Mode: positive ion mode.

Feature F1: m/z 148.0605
56.050;44 [C3H6N+] 60.082;23 84.045;999 [C4H6NO+] 102.055;223 [C4H8NO2+] 130.050;157 [C5H8NO3+] 148.060;39 [C5H10NO4+ precursor]
Result: Neutral formula C5H9NO4 ([M+H]+); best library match glutamic acid, SMILES NC(CCC(=O)O)C(=O)O. Compound class: Carboxylic acids and derivatives. It comes off at 17 s.

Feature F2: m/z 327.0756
56.050;26 70.029;25 80.050;120 [C5H6N+] 89.060;57 [C4H9O2+] 108.045;123 [C6H6NO+] 109.053;74 124.040;289 [C6H6NO2+] 133.086;22 141.053;23 154.061;44 [C6H8N3O2+] 155.069;22 156.077;999 [C6H10N3O2+] 172.007;72 [C6H6NO3S+] 216.077;22 218.024;29 261.098;47 [C12H13N4O3+] 263.898;21 303.891;109 327.076;867 [C12H15N4O5S+ precursor]
Result: Ion C12H15N4O5S+, likely [M+H]+ of C12H14N4O5S; structure open. Likely class: Benzene and substituted derivatives. It comes off at 239 s.
Structure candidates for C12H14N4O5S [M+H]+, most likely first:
9% COc1cc(NS(=O)(=O)c2ccc(N)c(O)c2)nc(OC)n1 (in silico)
3% COc1cc(OC)nc(NS(=O)(=O)c2ccc(N)c(O)c2)n1 (in silico)
3% COc1cc(NS(=O)(=O)c2ccc(N)cc2O)nc(OC)n1 (in silico)
85% other

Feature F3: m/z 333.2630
55.055;117 [C4H7+] 57.071;368 [C4H9+] 67.055;647 [C5H7+] 69.071;264 [C5H9+] 71.050;81 [C4H7O+] 71.059;133 79.055;222 [C6H7+] 81.070;713 [C6H9+] 83.086;67 [C6H11+] 85.065;73 [C5H9O+] 85.102;118 [C6H13+] 90.882;54 93.070;235 [C7H9+] 95.086;510 [C7H11+] 107.086;105 [C8H11+] 109.101;240 [C8H13+] 113.096;105 [C7H13O+] 121.101;72 [C9H13+] 123.118;57 [C9H15+] 127.112;72 [C8H15O+] 133.101;102 [C10H13+] 135.003;63 135.117;103 [C10H15+] 165.128;92 [C11H17O+] 183.139;90 [C11H19O2+] 187.133;62 [C10H19O3+] 217.028;62 279.232;999 [C18H31O2+] 286.854;256 309.872;80
Result: Tentative composition C18H37O5+. It comes off at 334 s.

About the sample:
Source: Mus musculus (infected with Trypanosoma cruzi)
MS platform: Q Exactive
Preparation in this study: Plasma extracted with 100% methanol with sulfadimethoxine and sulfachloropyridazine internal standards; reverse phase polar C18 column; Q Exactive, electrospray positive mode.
This injection: method: polar C18, positive mode, Q Exactive; extract: methanol (100%); material: blood plasma; run type: standard
Title: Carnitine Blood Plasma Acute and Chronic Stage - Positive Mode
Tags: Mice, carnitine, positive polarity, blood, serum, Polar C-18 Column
